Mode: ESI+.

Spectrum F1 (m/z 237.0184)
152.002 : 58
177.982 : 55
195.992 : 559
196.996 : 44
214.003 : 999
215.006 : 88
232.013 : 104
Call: Unassigned. RT 76 s.

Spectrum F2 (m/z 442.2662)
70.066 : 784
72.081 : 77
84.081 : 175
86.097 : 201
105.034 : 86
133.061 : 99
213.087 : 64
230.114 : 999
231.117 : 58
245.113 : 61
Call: Likely formula C20H35N5O6 ([M+H]+, ion C20H36N5O6+). Estimated probability 0.98. RT 63 s.
Candidates for C20H35N5O6 [M+H]+, with the chance of each: CC(C)CC(N)C(=O)NC(C(=O)N1CCCC1C(=O)NC(CC(N)=O)C(=O)O)C(C)C (in silico), p=0.07 | CCC(C)C(N)C(=O)NC(C(=O)N1CCCC1C(=O)NC(CC(N)=O)C(=O)O)C(C)C (in silico), p=0.04 | not listed, p=0.89

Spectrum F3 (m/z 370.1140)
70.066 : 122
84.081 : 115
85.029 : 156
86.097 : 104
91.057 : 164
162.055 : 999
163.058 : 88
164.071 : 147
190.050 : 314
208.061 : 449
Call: Likely formula C16H19NO9 ([M+H]+, ion C16H20NO9+). Estimated probability 0.96. RT 91 s.
Candidates for C16H19NO9 [M+H]+, with the chance of each: 7-hydroxy-2-oxindole-3-acetic acid beta-glucoside, O=C(O)CC1C(=O)Nc2c(OC3OC(CO)C(O)C(O)C3O)cccc21, p=0.21 | not listed, p=0.79

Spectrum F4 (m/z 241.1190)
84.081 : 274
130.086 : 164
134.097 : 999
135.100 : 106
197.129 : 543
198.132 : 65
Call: Likely formula C11H16N2O4 ([M+H]+, ion C11H17N2O4+). Estimated probability 0.91. RT 93 s.
Candidates for C11H16N2O4 [M+H]+, with the chance of each: NC(CCCCn1cccc1C(=O)O)C(=O)O (in silico), p=0.12 | not listed, p=0.88

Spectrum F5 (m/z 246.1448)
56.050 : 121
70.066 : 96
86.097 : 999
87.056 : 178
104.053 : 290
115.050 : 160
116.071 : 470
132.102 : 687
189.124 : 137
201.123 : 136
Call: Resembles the [M+H]+ spectrum of aspartylleucine (CC(C)CC(NC(=O)C(N)CC(=O)O)C(=O)O, m/z 247.1288); the precursor differs by +HN -O. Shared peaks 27, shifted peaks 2. Ion C10H20N3O4+, neutral C10H19N3O4. Likely change: O replaced by NH (such as acid to amide). The formula is firmer than the structure. RT 47 s.

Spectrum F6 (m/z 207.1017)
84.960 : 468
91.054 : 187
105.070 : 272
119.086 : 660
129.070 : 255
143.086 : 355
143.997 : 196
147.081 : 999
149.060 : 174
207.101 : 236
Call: The ion is C12H15O3+. Estimated probability 1.00. RT 88 s.
Candidates for C12H14O3 [M+H]+, with the chance of each: CC(=O)C=CC=CC=CC1CCC(=O)O1 (in silico), p=0.06 | 1,5,5a,6,7,8a,9,9a-octahydroazuleno[6,7-b]furan-2,8-dione, O=C1CC2CC3C(=O)CCC3CC=C2O1, p=0.06 | not listed, p=0.88

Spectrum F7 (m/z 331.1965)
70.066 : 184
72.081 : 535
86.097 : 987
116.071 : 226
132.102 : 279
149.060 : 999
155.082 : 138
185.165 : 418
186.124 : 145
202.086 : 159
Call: Likely formula C14H26N4O5 ([M+H]+, ion C14H27N4O5+). Estimated probability 0.90. RT 62 s.
Candidates for C14H26N4O5 [M+H]+, with the chance of each: Gln-Ala-Ile, CCC(C)C(NC(=O)C(C)NC(=O)C(N)CCC(N)=O)C(=O)O, p=0.06 | Gln-Ala-Leu, CC(C)CC(NC(=O)C(C)NC(=O)C(N)CCC(N)=O)C(=O)O, p=0.05 | not listed, p=0.89

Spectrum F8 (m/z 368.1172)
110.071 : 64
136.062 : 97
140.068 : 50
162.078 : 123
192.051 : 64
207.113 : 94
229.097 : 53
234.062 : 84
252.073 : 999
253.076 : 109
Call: Likely formula C14H17N5O7 ([M+H]+, ion C14H18N5O7+). Estimated probability 0.97. RT 53 s.
Candidates for C14H17N5O7 [M+H]+, with the chance of each: O=C(O)CC(Nc1ncnc2c1ncn2C1CC(O)C(CO)O1)C(=O)O (in silico), p=0.21 | not listed, p=0.79

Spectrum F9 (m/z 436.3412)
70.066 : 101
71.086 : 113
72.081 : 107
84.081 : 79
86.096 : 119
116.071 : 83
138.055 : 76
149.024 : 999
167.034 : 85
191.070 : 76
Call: Likely formula C26H42O4 ([M+NH4]+, ion C26H46NO4+). Estimated probability 0.96. RT 73 s.

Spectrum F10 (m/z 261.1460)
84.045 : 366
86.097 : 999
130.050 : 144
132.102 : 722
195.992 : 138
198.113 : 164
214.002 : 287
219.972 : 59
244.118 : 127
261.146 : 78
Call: C11H20N2O5, seen as [M+H]+. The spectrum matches gamma-Glutamylleucine, C(CC(=O)NC(CC(C)C)C(=O)O)C(N)C(=O)O (MSI level 2). Stereochemistry is not determined. RT 73 s.

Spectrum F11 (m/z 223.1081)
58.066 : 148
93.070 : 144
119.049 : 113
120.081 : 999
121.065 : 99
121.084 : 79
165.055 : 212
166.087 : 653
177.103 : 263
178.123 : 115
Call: Glycyl-L-phenylalanine, C11H14N2O3, [M+H]+, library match (level 2). SMILES c1ccc(CC(NC(=O)CN)C(=O)O)cc1. RT 58 s.

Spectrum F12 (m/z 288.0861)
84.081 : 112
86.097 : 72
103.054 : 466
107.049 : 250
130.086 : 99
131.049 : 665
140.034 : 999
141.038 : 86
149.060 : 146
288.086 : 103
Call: Likely formula C15H13NO5 ([M+H]+, ion C15H14NO5+). Estimated probability 0.98. RT 86 s.
Candidates for C15H13NO5 [M+H]+, with the chance of each: O=C(OC(Cc1ccccc1)C(=O)O)c1cccnc1O (in silico), p=0.17 | O=C(O)c1ccc(=O)n(C(Cc2ccccc2)C(=O)O)c1, p=0.10 | not listed, p=0.73

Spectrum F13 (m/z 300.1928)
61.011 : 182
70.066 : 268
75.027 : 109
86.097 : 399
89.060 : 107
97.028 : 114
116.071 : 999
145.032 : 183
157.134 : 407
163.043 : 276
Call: Likely formula C14H25N3O4 ([M+H]+, ion C14H26N3O4+). Estimated probability 0.96. RT 92 s.
Candidates for C14H25N3O4 [M+H]+, with the chance of each: Ala-Ile-Pro, CCC(C)C(NC(=O)C(C)N)C(=O)N1CCCC1C(=O)O, p=0.34 | Ala-Leu-Pro, CC(C)CC(NC(=O)C(C)N)C(=O)N1CCCC1C(=O)O, p=0.09 | Leu-Ala-Pro, CC(C)CC(N)C(=O)NC(C)C(=O)N1CCCC1C(=O)O, p=0.04 | not listed, p=0.53

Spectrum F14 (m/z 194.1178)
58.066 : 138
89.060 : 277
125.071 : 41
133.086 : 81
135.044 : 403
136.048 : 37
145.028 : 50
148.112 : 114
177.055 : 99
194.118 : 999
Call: The ion is C11H16NO2+. Estimated probability 0.93. RT 51 s.
Candidates for C11H16NO2 [M]+, with the chance of each: (4-carboxyphenyl)methyl-trimethylazanium, C[N+](C)(C)Cc1ccc(C(=O)O)cc1, p=0.10 | not listed, p=0.90

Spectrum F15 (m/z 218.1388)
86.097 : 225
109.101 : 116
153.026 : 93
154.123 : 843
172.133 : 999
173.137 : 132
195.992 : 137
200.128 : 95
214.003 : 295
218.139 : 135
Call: The ion is C10H20NO4+. Estimated probability 1.00. RT 79 s.

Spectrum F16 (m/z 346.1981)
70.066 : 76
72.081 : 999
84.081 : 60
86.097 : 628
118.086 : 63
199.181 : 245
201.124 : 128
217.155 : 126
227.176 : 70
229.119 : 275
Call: Likely formula C15H27N3O6 ([M+H]+, ion C15H28N3O6+). Estimated probability 1.00. RT 89 s.

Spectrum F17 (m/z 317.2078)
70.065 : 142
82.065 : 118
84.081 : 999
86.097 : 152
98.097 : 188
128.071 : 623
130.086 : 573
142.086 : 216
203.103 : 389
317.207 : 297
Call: Likely formula C15H28N2O5 ([M+H]+, ion C15H29N2O5+). Estimated probability 0.86. RT 81 s.

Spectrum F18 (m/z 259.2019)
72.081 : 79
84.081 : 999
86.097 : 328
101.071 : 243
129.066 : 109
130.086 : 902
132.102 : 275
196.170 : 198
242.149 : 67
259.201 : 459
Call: Likely formula C13H26N2O3 ([M+H]+, ion C13H27N2O3+). Estimated probability 0.95. RT 57 s.

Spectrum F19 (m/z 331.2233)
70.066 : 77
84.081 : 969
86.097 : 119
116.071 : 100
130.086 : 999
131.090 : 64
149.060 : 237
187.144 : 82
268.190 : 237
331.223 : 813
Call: Likely formula C16H30N2O5 ([M+H]+, ion C16H31N2O5+). Estimated probability 0.94. RT 90 s.
Candidates for C16H30N2O5 [M+H]+, with the chance of each: NC(CCCCNC(=O)CCCCCCCCC(=O)O)C(=O)O (in silico), p=0.12 | NCCCCC(NC(=O)CCCCCCCCC(=O)O)C(=O)O (in silico), p=0.07 | not listed, p=0.81

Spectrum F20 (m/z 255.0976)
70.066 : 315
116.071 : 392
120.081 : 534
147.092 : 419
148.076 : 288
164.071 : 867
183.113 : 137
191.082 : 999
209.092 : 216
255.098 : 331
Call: The ion is C11H15N2O5+. Estimated probability 0.99. RT 77 s.

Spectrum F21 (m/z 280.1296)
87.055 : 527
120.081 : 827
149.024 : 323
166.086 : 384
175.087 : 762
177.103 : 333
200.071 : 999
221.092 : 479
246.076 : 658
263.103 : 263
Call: Putatively asparaginyl-phenylalanine (C13H17N3O4, [M+H]+): NC(=O)CC(N)C(=O)NC(Cc1ccccc1)C(=O)O A positional isomer or stereoisomer could give the same spectrum. RT 56 s.

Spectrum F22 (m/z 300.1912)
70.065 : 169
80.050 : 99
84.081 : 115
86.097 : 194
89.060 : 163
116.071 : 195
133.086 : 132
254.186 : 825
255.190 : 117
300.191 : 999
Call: Likely formula C14H25N3O4 ([M+H]+, ion C14H26N3O4+). Estimated probability 0.94. RT 71 s.

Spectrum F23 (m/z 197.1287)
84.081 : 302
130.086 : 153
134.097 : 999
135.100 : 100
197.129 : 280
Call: The ion is C10H17N2O2+. Estimated probability 1.00. RT 93 s.

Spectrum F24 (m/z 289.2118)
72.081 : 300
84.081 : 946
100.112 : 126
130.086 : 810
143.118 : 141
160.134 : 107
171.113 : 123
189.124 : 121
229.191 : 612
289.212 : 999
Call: Likely formula C14H28N2O4 ([M+H]+, ion C14H29N2O4+). Estimated probability 0.96. RT 78 s.

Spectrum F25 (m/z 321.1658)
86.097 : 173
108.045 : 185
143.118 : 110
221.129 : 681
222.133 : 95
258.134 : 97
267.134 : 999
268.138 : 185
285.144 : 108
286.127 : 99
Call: Likely formula C13H24N2O7 ([M+H]+, ion C13H25N2O7+). Estimated probability 0.93. RT 44 s.

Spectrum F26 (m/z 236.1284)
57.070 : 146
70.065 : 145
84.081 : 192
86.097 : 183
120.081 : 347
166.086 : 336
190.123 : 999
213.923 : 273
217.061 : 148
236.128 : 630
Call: Likely formula C13H17NO3 ([M+H]+, ion C13H18NO3+). Estimated probability 0.95. RT 69 s.
Candidates for C13H17NO3 [M+H]+, with the chance of each: 2-(2-methylpropanoylamino)-3-phenylpropanoic acid, CC(C)C(=O)NC(Cc1ccccc1)C(=O)O, p=0.08 | CC(=O)C(C)NC(Cc1ccccc1)C(=O)O (in silico), p=0.06 | Phe-C4:0, CCCC(=O)NC(Cc1ccccc1)C(=O)O, p=0.05 | not listed, p=0.81

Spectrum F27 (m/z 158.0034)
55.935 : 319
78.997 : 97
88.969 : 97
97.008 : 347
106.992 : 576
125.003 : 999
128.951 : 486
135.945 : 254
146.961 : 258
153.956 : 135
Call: No confident match or formula. RT 72 s.

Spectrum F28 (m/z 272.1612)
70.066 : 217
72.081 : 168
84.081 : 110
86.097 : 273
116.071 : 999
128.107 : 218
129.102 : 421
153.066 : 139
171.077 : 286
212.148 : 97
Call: Likely formula C12H21N3O4 ([M+H]+, ion C12H22N3O4+). Estimated probability 0.98. RT 48 s.
Candidates for C12H21N3O4 [M+H]+, with the chance of each: Gly-Val-Pro, CC(C)C(NC(=O)CN)C(=O)N1CCCC1C(=O)O, p=0.13 | CCC(C)C(NC(N)=O)C(=O)N1CCCC1C(=O)O (in silico), p=0.04 | not listed, p=0.83

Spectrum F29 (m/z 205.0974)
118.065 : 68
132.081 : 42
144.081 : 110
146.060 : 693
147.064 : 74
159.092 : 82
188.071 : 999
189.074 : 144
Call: Putatively Tryptophan (C11H12N2O2, [M+H]+): NC(Cc1c[nH]c2ccccc12)C(=O)O The spectrum does not separate it from O=C(O)CNCc1c[nH]c2ccccc12. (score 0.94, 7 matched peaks). RT 61 s.

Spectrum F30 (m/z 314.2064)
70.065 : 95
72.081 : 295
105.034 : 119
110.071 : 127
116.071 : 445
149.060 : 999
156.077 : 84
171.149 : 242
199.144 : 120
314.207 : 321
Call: Likely formula C15H27N3O4 ([M+H]+, ion C15H28N3O4+). Estimated probability 0.98. RT 73 s.
Candidates for C15H27N3O4 [M+H]+, with the chance of each: Val-Val-Pro, CC(C)C(N)C(=O)NC(C(=O)N1CCCC1C(=O)O)C(C)C, p=0.28 | not listed, p=0.72

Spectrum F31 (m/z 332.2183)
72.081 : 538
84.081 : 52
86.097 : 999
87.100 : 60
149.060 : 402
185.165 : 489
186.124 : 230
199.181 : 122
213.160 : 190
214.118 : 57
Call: Likely formula C15H29N3O5 ([M+H]+, ion C15H30N3O5+). Estimated probability 0.97. RT 57 s.
Candidates for C15H29N3O5 [M+H]+, with the chance of each: Leu-Val-Thr, CC(C)CC(N)C(=O)NC(C(=O)NC(C(=O)O)C(C)O)C(C)C, p=0.09 | Ile-Val-Thr, CCC(C)C(N)C(=O)NC(C(=O)NC(C(=O)O)C(C)O)C(C)C, p=0.03 | not listed, p=0.88

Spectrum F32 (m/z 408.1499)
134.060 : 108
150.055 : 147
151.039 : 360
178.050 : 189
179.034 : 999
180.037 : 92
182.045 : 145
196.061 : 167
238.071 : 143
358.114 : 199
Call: Likely formula C16H25NO11 ([M+H]+, ion C16H26NO11+). Estimated probability 0.91. RT 81 s.
Candidates for C16H25NO11 [M+H]+, with the chance of each: COC1(C(=O)O)CC(O)C(NC(C)=O)C(C(OC(C)=O)C(O)COC(C)=O)O1 (in silico), p=0.07 | COC1(C(=O)O)CC(OC(C)=O)C(NC(C)=O)C(C(O)C(O)COC(C)=O)O1, p=0.03 | not listed, p=0.90

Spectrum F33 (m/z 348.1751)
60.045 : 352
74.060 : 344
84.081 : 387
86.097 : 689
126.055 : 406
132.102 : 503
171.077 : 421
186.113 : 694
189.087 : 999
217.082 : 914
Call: Likely formula C14H25N3O7 ([M+H]+, ion C14H26N3O7+). Estimated probability 0.95. RT 59 s.

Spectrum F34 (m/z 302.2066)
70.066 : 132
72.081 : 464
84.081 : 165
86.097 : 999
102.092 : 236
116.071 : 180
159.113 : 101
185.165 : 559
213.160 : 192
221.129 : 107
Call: Likely formula C14H27N3O4 ([M+H]+, ion C14H28N3O4+). Likely class: Polypeptides. Estimated probability 0.97. RT 49 s.
Candidates for C14H27N3O4 [M+H]+, with the chance of each: Ile-Val-Ala, CCC(C)C(N)C(=O)NC(C(=O)NC(C)C(=O)O)C(C)C, p=0.06 | Val-Ile-Ala, CCC(C)C(NC(=O)C(N)C(C)C)C(=O)NC(C)C(=O)O, p=0.04 | not listed, p=0.90

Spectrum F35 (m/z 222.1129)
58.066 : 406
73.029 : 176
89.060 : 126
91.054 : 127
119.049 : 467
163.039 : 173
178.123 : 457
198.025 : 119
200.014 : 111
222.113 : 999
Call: The ion is C12H16NO3+. Estimated probability 1.00. RT 76 s.
Candidates for C12H16NO3 [M]+, with the chance of each: C[N+](C)(C)CC(=O)c1ccc(C(=O)O)cc1 (in silico), p=0.09 | C[N+](C)(C)C(C(=O)O)C(=O)c1ccccc1 (in silico), p=0.07 | not listed, p=0.84

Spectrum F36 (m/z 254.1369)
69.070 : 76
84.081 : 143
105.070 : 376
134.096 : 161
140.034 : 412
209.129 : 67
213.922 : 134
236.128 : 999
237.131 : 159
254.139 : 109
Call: Likely formula C13H19NO4 ([M+H]+, ion C13H20NO4+). Estimated probability 0.91. RT 62 s.

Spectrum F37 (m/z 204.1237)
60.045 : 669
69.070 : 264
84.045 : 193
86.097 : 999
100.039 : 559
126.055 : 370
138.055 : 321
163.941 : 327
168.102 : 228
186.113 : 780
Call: The ion is C9H18NO4+. Estimated probability 1.00. RT 48 s.

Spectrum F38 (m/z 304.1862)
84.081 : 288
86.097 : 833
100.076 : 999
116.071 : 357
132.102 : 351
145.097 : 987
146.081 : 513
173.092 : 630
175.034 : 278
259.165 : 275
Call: Likely formula C13H25N3O5 ([M+H]+, ion C13H26N3O5+). Estimated probability 0.96. RT 71 s.

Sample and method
Organism or sample type: Mus musculus
Instrument: Q Exactive
Study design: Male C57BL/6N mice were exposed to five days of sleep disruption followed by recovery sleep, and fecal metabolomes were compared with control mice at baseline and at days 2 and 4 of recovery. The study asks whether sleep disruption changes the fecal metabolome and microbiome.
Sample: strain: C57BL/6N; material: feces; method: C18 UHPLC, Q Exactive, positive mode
Title: Mouse Sleep Disruption Study and Intervation
Keywords: Sleep Disruption
